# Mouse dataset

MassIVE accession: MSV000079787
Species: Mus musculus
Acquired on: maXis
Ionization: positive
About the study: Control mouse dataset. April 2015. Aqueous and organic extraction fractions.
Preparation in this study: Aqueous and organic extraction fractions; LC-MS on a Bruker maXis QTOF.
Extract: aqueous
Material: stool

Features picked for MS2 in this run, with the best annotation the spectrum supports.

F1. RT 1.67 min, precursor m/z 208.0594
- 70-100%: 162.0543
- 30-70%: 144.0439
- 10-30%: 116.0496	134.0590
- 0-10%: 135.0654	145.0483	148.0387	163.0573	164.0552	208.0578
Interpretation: Likely formula C10H9NO4 ([M+H]+, ion C10H10NO4+). Likely class: Indoles and derivatives.
Peak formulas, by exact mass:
208.0578: C10H10NO4+ precursor
162.0543: C9H8NO2+ (CH2O2 lost)
148.0387: C8H6NO2+ (C2H4O2 lost)
144.0439: C9H6NO+ (CH2O2 + H2O lost)
134.0590: C8H8NO+ (C2H2O3 lost)
116.0496: C8H6N+ (C2H4O4 lost)
Structure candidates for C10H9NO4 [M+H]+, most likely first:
2-(7-hydroxy-2-oxo-1,3-dihydroindol-3-yl)acetic acid, O=C(O)CC1C(=O)Nc2c(O)cccc21 (0.14)
2-(6-hydroxy-2-oxo-1,3-dihydroindol-3-yl)acetic acid, O=C(O)CC1C(=O)Nc2cc(O)ccc21 (0.05)
2-(5-hydroxy-2-oxo-1,3-dihydroindol-3-yl)acetic acid, O=C(O)CC1C(=O)Nc2ccc(O)cc21 (in silico) (0.03)
other (0.78)

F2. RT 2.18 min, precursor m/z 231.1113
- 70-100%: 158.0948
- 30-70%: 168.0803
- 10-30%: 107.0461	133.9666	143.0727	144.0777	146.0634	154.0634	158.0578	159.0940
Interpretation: Ion formula C13H15N2O2+; adduct and structure open.
Peak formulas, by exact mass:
168.0803: C12H10N+ (CH5NO2 lost)
158.0948: C11H12N+ (C2H3NO2 lost)
154.0634: C11H8N+ (C2H7NO2 lost)
143.0727: C10H9N+•
Structure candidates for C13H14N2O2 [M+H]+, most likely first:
Tetrahydroharman-3-carboxylic acid, CC1NC(C(=O)O)Cc2c1[nH]c1ccccc21 (0.16)
other (0.84)

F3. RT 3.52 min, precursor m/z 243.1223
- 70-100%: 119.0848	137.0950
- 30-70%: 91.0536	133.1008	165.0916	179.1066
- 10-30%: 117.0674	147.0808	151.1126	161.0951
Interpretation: Likely formula C12H18O5 ([M+H]+, ion C12H19O5+).
Peak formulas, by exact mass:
179.1066: C11H15O2+ (CH2O2 + H2O lost)
161.0951: C11H13O+ (CH6O4 lost)
147.0808: C10H11O+ (C2H8O4 lost)
137.0950: C9H13O+ (C3H6O4 lost)
133.1008: C10H13+ (C2H6O5 lost)
119.0848: C9H11+ (C3H8O5 lost)
91.0536: C7H7+ (C5H12O5 lost)

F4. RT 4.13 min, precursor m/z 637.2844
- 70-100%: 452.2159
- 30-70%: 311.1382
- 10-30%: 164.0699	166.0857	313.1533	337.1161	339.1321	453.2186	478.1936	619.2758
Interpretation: Likely formula C33H40N4O9 ([M+H]+, ion C33H41N4O9+).
Peak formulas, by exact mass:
619.2758: C33H39N4O8+ (H2O lost)
478.1936: C26H28N3O6+ (C7H13NO3 lost)
452.2159: C25H30N3O5+ (C8H11NO4 lost)
339.1321: C19H19N2O4+
337.1161: C19H17N2O4+
313.1533: C18H21N2O3+
311.1382: C18H19N2O3+
166.0857: C9H12NO2+
164.0699: C9H10NO2+
Structure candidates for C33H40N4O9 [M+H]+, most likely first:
CC1=C(CCC(=O)O)C(=Cc2[nH]c(CC3NC(=O)C(C(O)CO)=C3C)c(C)c2CCC(=O)O)N=C1C=C1NC(=O)C(C)=C1CCO (in silico) (0.06)
Cc1c(C=O)[nH]c(Cc2[nH]c3c(c2C)C(=O)C(C(=O)O)C3c2[nH]c(CC3NC(=O)C(CO)C3C)c(C)c2CCC(=O)O)c1CCO (in silico) (0.04)
other (0.90)

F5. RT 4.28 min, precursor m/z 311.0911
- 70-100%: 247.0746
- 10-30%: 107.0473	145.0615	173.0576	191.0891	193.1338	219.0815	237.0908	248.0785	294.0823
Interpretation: Ion formula C18H15O5+; adduct and structure open.
Peak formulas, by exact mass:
247.0746: C17H11O2+ (CH2O2 + H2O lost)
237.0908: C16H13O2+ (C2H2O3 lost)
173.0576: C11H9O2+ (C7H6O3 lost)
107.0473: C7H7O+

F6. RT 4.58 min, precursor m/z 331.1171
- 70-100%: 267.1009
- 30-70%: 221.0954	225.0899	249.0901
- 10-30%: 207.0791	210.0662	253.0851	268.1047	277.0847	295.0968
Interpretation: Likely formula C18H18O6 ([M+H]+, ion C18H19O6+).
Peak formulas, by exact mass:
295.0968: C18H15O4+ (2 H2O lost)
277.0847: C18H13O3+ (3 H2O lost)
267.1009: C17H15O3+ (CH2O2 + H2O lost)
253.0851: C16H13O3+ (C2H6O3 lost)
249.0901: C17H13O2+ (CH6O4 lost)
225.0899: C15H13O2+ (C3H6O4 lost)
221.0954: C16H13O+ (C2H6O5 lost)
210.0662: C14H10O2+•
207.0791: C15H11O+ (C3H8O5 lost)

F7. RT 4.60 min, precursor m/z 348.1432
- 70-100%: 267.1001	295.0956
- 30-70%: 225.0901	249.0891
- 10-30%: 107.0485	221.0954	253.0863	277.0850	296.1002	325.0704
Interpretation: Likely formula C18H18O6 ([M+NH4]+, ion C18H22NO6+).
Peak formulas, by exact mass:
295.0956: C18H15O4+ (2 H2O + NH3 lost)
277.0850: C18H13O3+ (H9NO3 lost)
267.1001: C17H15O3+ (CH7NO3 lost)
253.0863: C16H13O3+ (C2H9NO3 lost)
249.0891: C17H13O2+ (CH9NO4 lost)
225.0901: C15H13O2+ (C3H9NO4 lost)
221.0954: C16H13O+ (C2H9NO5 lost)
107.0485: C7H7O+

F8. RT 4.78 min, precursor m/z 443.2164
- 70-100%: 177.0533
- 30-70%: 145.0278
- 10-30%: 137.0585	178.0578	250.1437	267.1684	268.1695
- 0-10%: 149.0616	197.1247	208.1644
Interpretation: Ion formula C24H31N2O6+; adduct and structure open.
Peak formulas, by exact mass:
268.1695: C18H22NO+ (C6H9NO5 lost)
267.1684: C14H23N2O3+ (C10H8O3 lost)
250.1437: C14H20NO3+ (C10H11NO3 lost)
177.0533: C10H9O3+
145.0278: C9H5O2+
137.0585: C8H9O2+

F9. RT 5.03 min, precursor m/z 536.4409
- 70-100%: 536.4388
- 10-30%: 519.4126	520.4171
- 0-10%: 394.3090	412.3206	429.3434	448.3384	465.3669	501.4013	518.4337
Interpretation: Likely formula C31H57N3O4 ([M+H]+, ion C31H58N3O4+). Likely class: Steroids and steroid derivatives.
Peak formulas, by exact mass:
536.4388: C31H58N3O4+ precursor
519.4126: C31H55N2O4+ (NH3 lost)
501.4013: C31H53N2O3+ (H2O + NH3 lost)
465.3669: C27H49N2O4+ (C4H9N lost)
448.3384: C27H46NO4+ (C4H12N2 lost)
Structure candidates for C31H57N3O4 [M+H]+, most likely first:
CC(CCC(=O)NCCCNCCCCN)C1CCC2C3C(O)C(O)C4CC(O)CCC4(C)C3CCC12C (in silico) (0.14)
other (0.86)

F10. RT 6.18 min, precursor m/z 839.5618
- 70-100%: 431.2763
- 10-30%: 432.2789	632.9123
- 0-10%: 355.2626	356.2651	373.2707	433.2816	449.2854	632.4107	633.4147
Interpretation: Ion formula C48H80NaO10+; adduct and structure open. Likely class: Steroids and steroid derivatives.
Peak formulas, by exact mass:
355.2626: C24H35O2+

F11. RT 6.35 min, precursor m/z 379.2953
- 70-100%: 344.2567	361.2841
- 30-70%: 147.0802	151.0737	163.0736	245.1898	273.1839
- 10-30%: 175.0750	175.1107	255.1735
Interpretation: Ion formula probably C22H39N2O3+.
Peak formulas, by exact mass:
361.2841: C22H37N2O2+ (H2O lost)
344.2567: C22H34NO2+ (H2O + NH3 lost)
245.1898: C17H25O+ (C5H14N2O2 lost)
175.1107: C12H15O+
175.0750: C11H11O2+
163.0736: C10H11O2+
151.0737: C9H11O2+
147.0802: C10H11O+

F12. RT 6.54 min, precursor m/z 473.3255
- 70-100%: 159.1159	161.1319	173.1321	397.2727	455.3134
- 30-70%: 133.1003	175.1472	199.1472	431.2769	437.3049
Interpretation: Ion formula C29H45O5+; adduct and structure open.
Peak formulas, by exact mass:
455.3134: C29H43O4+ (H2O lost)
437.3049: C29H41O3+ (2 H2O lost)
431.2769: C26H39O5+ (C3H6 lost)
397.2727: C26H37O3+ (C3H8O2 lost)
199.1472: C15H19+
175.1472: C13H19+
173.1321: C13H17+
161.1319: C12H17+
159.1159: C12H15+
133.1003: C10H13+

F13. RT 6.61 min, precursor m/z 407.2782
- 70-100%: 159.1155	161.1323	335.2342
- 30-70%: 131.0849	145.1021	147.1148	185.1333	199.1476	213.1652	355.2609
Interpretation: Likely formula C24H38O5 ([M+H]+, ion C24H39O5+). Likely class: Steroids and steroid derivatives.
Peak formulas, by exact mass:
335.2342: C24H31O+ (H8O4 lost)
199.1476: C15H19+
161.1323: C12H17+
159.1155: C12H15+
147.1148: C11H15+
131.0849: C10H11+

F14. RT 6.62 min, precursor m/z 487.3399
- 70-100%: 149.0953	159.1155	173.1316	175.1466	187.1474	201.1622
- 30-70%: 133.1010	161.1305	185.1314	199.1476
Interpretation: Likely formula C30H46O5 ([M+H]+, ion C30H47O5+).
Peak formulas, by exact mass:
201.1622: C15H21+
199.1476: C15H19+
187.1474: C14H19+
185.1314: C14H17+
175.1466: C13H19+
173.1316: C13H17+
161.1305: C12H17+
159.1155: C12H15+
149.0953: C10H13O+
133.1010: C10H13+
Structure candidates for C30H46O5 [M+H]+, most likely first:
CC1=C2C3=CCC4C5(C)CC(O)C(O)C(C)(C)C5CCC4(C)C3(C)CCC2(C(=O)O)CCC1(C)O (0.06)
Melilotigenin, CC1(C(=O)O)CC(=O)C2(C)CCC3(C)C(=CCC4C5(C)CCC(O)C(C)(CO)C5CCC43C)C2C1 (0.05)
CC1=C2C3=CCC4C5(C)CC(O)C(O)C(C)(CO)C5CCC4(C)C3(C)CCC2(C(=O)O)CCC1C (0.04)
other (0.85)

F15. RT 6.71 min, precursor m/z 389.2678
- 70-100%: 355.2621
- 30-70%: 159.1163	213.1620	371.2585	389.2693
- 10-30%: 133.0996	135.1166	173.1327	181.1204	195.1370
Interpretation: Level 3: related to the [M+H-2H2O]+ ion of 1beta,3alpha,7alpha-Trihydroxy-5beta-cholan-24-oic Acid, CC(CCC(=O)O)C1CCC2C3C(O)CC4CC(O)CC(O)C4(C)C3CCC12C, with +O (+15.9949 Da). That gives C24H37O4+. The scaffold is a hypothesis.
Peak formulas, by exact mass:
389.2693: C24H37O4+ precursor
371.2585: C24H35O3+ (H2O lost)
213.1620: C16H21+ (C8H16O4 lost)
195.1370: C12H19O2+ (C12H18O2 lost)
181.1204: C11H17O2+
173.1327: C13H17+
159.1163: C12H15+
135.1166: C10H15+
133.0996: C10H13+

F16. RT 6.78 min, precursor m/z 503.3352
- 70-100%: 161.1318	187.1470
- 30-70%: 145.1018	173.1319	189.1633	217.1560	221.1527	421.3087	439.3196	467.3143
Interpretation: Likely formula C30H46O6 ([M+H]+, ion C30H47O6+).
Peak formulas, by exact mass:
467.3143: C30H43O4+ (2 H2O lost)
439.3196: C29H43O3+ (CH2O2 + H2O lost)
421.3087: C29H41O2+ (CH6O4 lost)
221.1527: C14H21O2+
217.1560: C15H21O+
189.1633: C14H21+
187.1470: C14H19+
173.1319: C13H17+
161.1318: C12H17+

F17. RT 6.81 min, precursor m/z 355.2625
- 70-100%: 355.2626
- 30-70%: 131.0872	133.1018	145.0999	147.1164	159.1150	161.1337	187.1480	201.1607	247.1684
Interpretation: Ion formula C24H35O2+; adduct and structure open. Likely class: Steroids and steroid derivatives.
Peak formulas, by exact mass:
355.2626: C24H35O2+ precursor
247.1684: C16H23O2+ (C8H12 lost)
187.1480: C14H19+ (C10H16O2 lost)
159.1150: C12H15+ (C12H20O2 lost)
147.1164: C11H15+
145.0999: C11H13+

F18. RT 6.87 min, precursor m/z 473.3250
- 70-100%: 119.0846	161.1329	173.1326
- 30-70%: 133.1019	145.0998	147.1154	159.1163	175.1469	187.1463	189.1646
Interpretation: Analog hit: Platanic acid | CC(=O)C1CCC2(C(=O)O)CCC3(C)C(CCC4C5(C)CCC(O)C(C)(C)C5CCC43C)C12 | [M+H]+ | delta +13.9793 | +O -H2. Formula C29H44O5, [M+H]+. The formula is firmer than the structure.
Peak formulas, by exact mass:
187.1463: C14H19+
175.1469: C13H19+
173.1326: C13H17+
161.1329: C12H17+
159.1163: C12H15+
147.1154: C11H15+
145.0998: C11H13+
119.0846: C9H11+

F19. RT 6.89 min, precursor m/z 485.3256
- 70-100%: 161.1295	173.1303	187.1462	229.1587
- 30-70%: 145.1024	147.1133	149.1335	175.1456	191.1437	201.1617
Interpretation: Ion formula C30H45O5+; adduct and structure open.
Peak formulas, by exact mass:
229.1587: C16H21O+
201.1617: C15H21+
187.1462: C14H19+
173.1303: C13H17+

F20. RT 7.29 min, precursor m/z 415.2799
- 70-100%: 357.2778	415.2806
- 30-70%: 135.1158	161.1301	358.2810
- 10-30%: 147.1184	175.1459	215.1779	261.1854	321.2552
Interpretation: Hyodeoxycholic acid, CC(CCC(=O)O)C1CCC2C3CC(O)C4CC(O)CCC4(C)C3CCC12C or a close isomer (C24H40O4, [M+Na]+). Likely class: Steroids and steroid derivatives.
Peak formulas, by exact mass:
415.2806: C24H40NaO4+ precursor
357.2778: C24H37O2+ (H3NaO2 lost)
261.1854: C17H25O2+ (C7H15NaO2 lost)
215.1779: C16H23+
135.1158: C10H15+
Structure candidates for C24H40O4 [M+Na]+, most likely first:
Deoxycholic acid, CC(CCC(=O)O)C1CCC2C3CCC4CC(O)CCC4(C)C3CC(O)C12C (0.28)
CC(CCC(=O)O)C1CCC2C3CCC4CC(O)CCC4(C)C3C(O)CC12C (0.10)
11beta,12beta-Dihydroxy-5beta-cholan-24-oic Acid, CC(CCC(=O)O)C1CCC2C3CCC4CCCCC4(C)C3C(O)C(O)C12C (0.09)
Hyodeoxycholic acid, CC(CCC(=O)O)C1CCC2C3CC(O)C4CC(O)CCC4(C)C3CCC12C (0.08)
3beta,4beta-Dihydroxy-5beta-cholan-24-oic acid, CC(CCC(=O)O)C1CCC2C3CCC4C(O)C(O)CCC4(C)C3CCC12C (0.07)
other (0.38)
